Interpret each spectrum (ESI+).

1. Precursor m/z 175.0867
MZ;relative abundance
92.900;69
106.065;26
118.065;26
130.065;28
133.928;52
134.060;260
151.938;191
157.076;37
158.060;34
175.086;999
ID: Ion formula C10H11N2O+; adduct and structure open. Elutes at 0.7 min.
Fragment ions: 106.065: C7H8N+ (loss of C3H3NO) | 118.065: C8H8N+ (loss of C2H3NO) | 130.065: C9H8N+ (loss of CH3NO) | 134.060: C8H8NO+ (loss of C2H3N) | 157.076: C10H9N2+ (loss of H2O) | 158.060: C10H8NO+ (loss of NH3) | 175.086: precursor

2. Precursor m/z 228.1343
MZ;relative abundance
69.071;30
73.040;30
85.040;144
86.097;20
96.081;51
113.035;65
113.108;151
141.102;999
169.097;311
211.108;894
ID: Ion C10H18N3O3+, likely [M+H]+ of C10H17N3O3; structure open. Likely class: Carboxylic acids and derivatives. Elutes at 0.7 min.
Chance of each structure for C10H17N3O3 [M+H]+: Cordycedipeptide A, CCC(C)C1NC(=O)C(CC(N)=O)NC1=O, p=0.39 | CC(C)CC1NC(=O)C(CC(N)=O)NC1=O, p=0.20 | something else, p=0.41
Fragment ions: 85.040: C3H5N2O+ | 96.081: C6H10N+ | 113.035: C4H5N2O2+ | 113.108: C6H13N2+ | 141.102: C7H13N2O+ (loss of C3H5NO2) | 169.097: C8H13N2O2+ (loss of C2H5NO) | 211.108: C10H15N2O3+ (loss of NH3)

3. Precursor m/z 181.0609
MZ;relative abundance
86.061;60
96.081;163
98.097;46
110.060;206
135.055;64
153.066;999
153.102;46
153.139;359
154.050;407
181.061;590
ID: Ion formula C8H9N2O3+; adduct and structure open. Elutes at 0.8 min.
Fragment ions: 110.060: C6H8NO+ (loss of C2HNO2) | 135.055: C7H7N2O+ (loss of CH2O2) | 153.066: C7H9N2O2+ (loss of CO) | 154.050: C7H8NO3+ (loss of HCN) | 181.061: precursor

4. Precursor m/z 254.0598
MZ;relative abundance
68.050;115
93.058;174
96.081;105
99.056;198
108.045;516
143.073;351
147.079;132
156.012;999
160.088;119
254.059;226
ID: Ion C10H12N3O3S+, likely [M+H]+ of C10H11N3O3S; structure open. Likely class: Benzene and substituted derivatives. Elutes at 0.9 min.
Fragment ions: 68.050: C4H6N+ | 93.058: C6H7N+• | 96.081: C6H10N+ | 99.056: C4H7N2O+ | 108.045: C6H6NO+ | 147.079: C8H9N3+• | 156.012: C6H6NO2S+ (loss of C4H6N2O) | 160.088: C9H10N3+ (loss of CH2O3S) | 254.059: precursor

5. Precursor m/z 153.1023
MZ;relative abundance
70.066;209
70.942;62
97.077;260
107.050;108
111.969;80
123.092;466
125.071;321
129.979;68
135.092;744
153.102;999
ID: Ion formula C8H13N2O+; adduct and structure open. Elutes at 0.9 min.
Fragment ions: 70.066: C4H8N+ (loss of C4H5NO) | 97.077: C5H9N2+ (loss of C3H4O) | 107.050: C7H7O+ (loss of CH6N2) | 123.092: C7H11N2+ (loss of CH2O) | 125.071: C6H9N2O+ (loss of C2H4) | 135.092: C8H11N2+ (loss of H2O) | 153.102: precursor

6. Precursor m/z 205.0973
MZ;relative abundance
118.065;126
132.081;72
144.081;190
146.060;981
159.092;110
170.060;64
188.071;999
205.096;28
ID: Tryptophan, C11H12N2O2, [M+H]+, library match (level 2). SMILES NC(Cc1c[nH]c2ccccc12)C(=O)O Ambiguous: O=C(O)CNCc1c[nH]c2ccccc12 fits too. Compound class: Organoheterocyclic compounds > Indoles and derivatives. Elutes at 0.9 min.
Fragment ions: 118.065: C8H8N+ (loss of C3H5NO2) | 132.081: C9H10N+ (loss of C2H3NO2) | 144.081: C10H10N+ (loss of CH3NO2) | 146.060: C9H8NO+ (loss of C2H5NO) | 159.092: C10H11N2+ (loss of CH2O2) | 170.060: C11H8NO+ (loss of H2O + NH3) | 188.071: C11H10NO2+ (loss of NH3) | 205.096: precursor

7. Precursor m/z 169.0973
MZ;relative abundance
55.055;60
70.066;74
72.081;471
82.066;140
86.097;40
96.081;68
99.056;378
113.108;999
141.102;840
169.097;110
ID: Ion formula C8H13N2O2+; adduct and structure open. Elutes at 0.9 min.
Chance of each structure for C8H12N2O2 [M+H]+: Cyclo-(dehydroAla-l-Val), C=C1NC(=O)C(C(C)C)NC1=O, p=0.35 | 3-(2-methylpropylidene)piperazine-2,5-dione, CC(C)C=C1NC(=O)CNC1=O, p=0.05 | Cyclo(-Ala-Pro), CC1N=C(O)C2CCCN2C1=O, p=0.03 | something else, p=0.57
Fragment ions: 55.055: C4H7+ | 70.066: C4H8N+ (loss of C4H5NO2) | 72.081: C4H10N+ (loss of C4H3NO2) | 82.066: C5H8N+ (loss of C3H5NO2) | 86.097: C5H12N+ (loss of C3HNO2) | 96.081: C6H10N+ (loss of C2H3NO2) | 99.056: C4H7N2O+ (loss of C4H6O) | 113.108: C6H13N2+ (loss of C2O2) | 141.102: C7H13N2O+ (loss of CO) | 169.097: precursor

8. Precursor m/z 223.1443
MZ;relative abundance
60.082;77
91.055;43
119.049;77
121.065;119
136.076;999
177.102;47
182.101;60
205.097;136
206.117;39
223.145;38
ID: Ion formula C12H19N2O2+; adduct and structure open. Likely class: Carboxylic acids and derivatives. Elutes at 0.9 min.
Fragment ions: 60.082: C3H10N+ | 91.055: C7H7+ | 119.049: C8H7O+ | 121.065: C8H9O+ | 136.076: C8H10NO+ (loss of C4H9NO) | 177.102: C10H13N2O+ (loss of C2H6O) | 223.145: precursor

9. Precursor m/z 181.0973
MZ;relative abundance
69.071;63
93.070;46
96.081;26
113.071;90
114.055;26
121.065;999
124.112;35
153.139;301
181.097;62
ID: Ion formula C9H13N2O2+; adduct and structure open. Elutes at 1.0 min.
Fragment ions: 69.071: C5H9+ | 93.070: C7H9+ (loss of C2H4N2O2) | 113.071: C5H9N2O+ (loss of C4H4O) | 121.065: C8H9O+ (loss of CH4N2O) | 181.097: precursor

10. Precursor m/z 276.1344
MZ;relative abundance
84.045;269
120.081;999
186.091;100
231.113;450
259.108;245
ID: Ion formula C14H18N3O3+; adduct and structure open. Likely class: Carboxylic acids and derivatives. Elutes at 1.0 min.
Chance of each structure for C14H17N3O3 [M+H]+: Cyclo(S-Phe-S-Gln), NC(=O)CCC1NC(=O)C(Cc2ccccc2)NC1=O, p=0.30 | something else, p=0.70
Fragment ions: 84.045: C4H6NO+ | 120.081: C8H10N+ | 186.091: C12H12NO+ (loss of C2H6N2O2) | 231.113: C13H15N2O2+ (loss of CH3NO) | 259.108: C14H15N2O3+ (loss of NH3)

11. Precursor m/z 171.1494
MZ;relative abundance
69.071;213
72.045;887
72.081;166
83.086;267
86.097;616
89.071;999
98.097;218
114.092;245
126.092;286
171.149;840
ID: Ion C9H19N2O+, likely [M+H]+ of C9H18N2O; structure open. Elutes at 1.0 min.
Chance of each structure for C9H18N2O [M+H]+: 3-Cyclohexyl-1,1-dimethylurea, CN(C)C(=O)NC1CCCCC1, p=0.23 | something else, p=0.77
Fragment ions: 69.071: C5H9+ | 72.045: C3H6NO+ (loss of C6H13N) | 72.081: C4H10N+ (loss of C5H9NO) | 83.086: C6H11+ (loss of C3H8N2O) | 86.097: C5H12N+ (loss of C4H7NO) | 89.071: C3H9N2O+ (loss of C6H10) | 98.097: C6H12N+ (loss of C3H7NO) | 114.092: C6H12NO+ (loss of C3H7N) | 126.092: C7H12NO+ (loss of C2H7N) | 171.149: precursor

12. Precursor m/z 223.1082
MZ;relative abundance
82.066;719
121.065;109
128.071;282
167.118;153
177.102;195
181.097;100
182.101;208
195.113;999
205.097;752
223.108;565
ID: Ion C11H15N2O3+, likely [M+H]+ of C11H14N2O3; structure open. Likely class: Carboxylic acids and derivatives. Elutes at 1.0 min.
Fragment ions: 82.066: C5H8N+ | 121.065: C8H9O+ | 128.071: C6H10NO2+ (loss of C5H5NO) | 167.118: C9H15N2O+ (loss of C2O2) | 177.102: C10H13N2O+ (loss of CH2O2) | 181.097: C9H13N2O2+ (loss of C2H2O) | 195.113: C10H15N2O2+ (loss of CO) | 205.097: C11H13N2O2+ (loss of H2O) | 223.108: precursor

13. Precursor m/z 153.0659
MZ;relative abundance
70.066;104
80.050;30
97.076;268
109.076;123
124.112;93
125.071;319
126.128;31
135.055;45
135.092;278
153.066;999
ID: Ion formula C7H9N2O2+; adduct and structure open. Elutes at 1.0 min.
Fragment ions: 70.066: C4H8N+ (loss of C3HNO2) | 80.050: C5H6N+ (loss of C2H3NO2) | 97.076: C5H9N2+ (loss of C2O2) | 109.076: C6H9N2+ (loss of CO2) | 125.071: C6H9N2O+ (loss of CO) | 135.055: C7H7N2O+ (loss of H2O) | 153.066: precursor

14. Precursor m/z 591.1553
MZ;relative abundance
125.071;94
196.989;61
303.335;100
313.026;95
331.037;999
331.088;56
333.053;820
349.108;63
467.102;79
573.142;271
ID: Formula C23H25F3N4O11 ([M+H]+), rings plus double bonds: 12. No structure assigned. Elutes at 1.0 min.

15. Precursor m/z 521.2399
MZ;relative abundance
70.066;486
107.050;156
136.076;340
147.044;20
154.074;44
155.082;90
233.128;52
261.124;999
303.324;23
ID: Ion formula C28H33N4O6+; adduct and structure open. Likely class: Carboxylic acids and derivatives. Elutes at 1.0 min.
Fragment ions: 70.066: C4H8N+ | 107.050: C7H7O+ | 136.076: C8H10NO+ | 155.082: C7H11N2O2+ | 233.128: C13H17N2O2+ | 261.124: C14H17N2O3+

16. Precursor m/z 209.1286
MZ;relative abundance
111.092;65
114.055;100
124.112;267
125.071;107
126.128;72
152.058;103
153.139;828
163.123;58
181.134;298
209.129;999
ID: Ion formula C11H17N2O2+; adduct and structure open. Elutes at 1.1 min.
Fragment ions: 111.092: C6H11N2+ (loss of C5H6O2) | 114.055: C5H8NO2+ (loss of C6H9N) | 124.112: C8H14N+ (loss of C3H3NO2) | 125.071: C6H9N2O+ (loss of C5H8O) | 126.128: C8H16N+ (loss of C3HNO2) | 152.058: C7H8N2O2+• | 153.139: C9H17N2+ (loss of C2O2) | 163.123: C10H15N2+ (loss of CH2O2) | 181.134: C10H17N2O+ (loss of CO) | 209.129: precursor

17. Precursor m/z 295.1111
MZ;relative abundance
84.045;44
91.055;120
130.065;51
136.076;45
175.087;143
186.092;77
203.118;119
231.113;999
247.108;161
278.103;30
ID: Ion C14H19N2O3S+, likely [M+H]+ of C14H18N2O3S; structure open. Likely class: Carboxylic acids and derivatives. Elutes at 1.2 min.
Fragment ions: 84.045: C4H6NO+ | 91.055: C7H7+ | 130.065: C9H8N+ | 136.076: C8H10NO+ | 175.087: C10H11N2O+ | 186.092: C12H12NO+ | 203.118: C12H15N2O+ (loss of C2H4O2S) | 231.113: C13H15N2O2+ (loss of CH4OS) | 247.108: C13H15N2O3+ (loss of CH4S)

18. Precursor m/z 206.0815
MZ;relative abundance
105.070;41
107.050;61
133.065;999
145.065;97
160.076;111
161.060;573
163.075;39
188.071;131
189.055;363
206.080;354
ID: Ion formula C11H12NO3+; adduct and structure open. Elutes at 1.2 min.
Fragment ions: 105.070: C8H9+ | 107.050: C7H7O+ (loss of C4H5NO2) | 133.065: C9H9O+ (loss of C2H3NO2) | 145.065: C10H9O+ (loss of CH3NO2) | 160.076: C10H10NO+ (loss of CH2O2) | 161.060: C10H9O2+ (loss of CH3NO) | 188.071: C11H10NO2+ (loss of H2O) | 189.055: C11H9O3+ (loss of NH3) | 206.080: precursor

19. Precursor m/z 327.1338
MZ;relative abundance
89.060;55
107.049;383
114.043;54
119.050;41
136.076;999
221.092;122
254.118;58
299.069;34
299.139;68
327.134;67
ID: Ion formula C18H19N2O4+; adduct and structure open. Likely class: Carboxylic acids and derivatives. Elutes at 1.2 min.
Fragment ions: 107.049: C7H7O+ | 119.050: C8H7O+ | 136.076: C8H10NO+ | 221.092: C11H13N2O3+ | 254.118: C16H16NO2+ (loss of C2H3NO2) | 299.139: C17H19N2O3+ (loss of CO) | 327.134: precursor

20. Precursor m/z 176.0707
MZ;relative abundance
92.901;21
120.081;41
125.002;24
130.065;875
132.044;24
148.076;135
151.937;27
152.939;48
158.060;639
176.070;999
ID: Ion C10H10NO2+, likely [M+H]+ of C10H9NO2; structure open. Elutes at 1.2 min.
Fragment ions: 120.081: C8H10N+ (loss of C2O2) | 130.065: C9H8N+ (loss of CH2O2) | 148.076: C9H10NO+ (loss of CO) | 158.060: C10H8NO+ (loss of H2O) | 176.070: precursor

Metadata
Source: Bacillus subtilis
Run details: treatment: sulfadimethoxine
Data set: ChemProp2-Xenobiotic Metabolism
Repository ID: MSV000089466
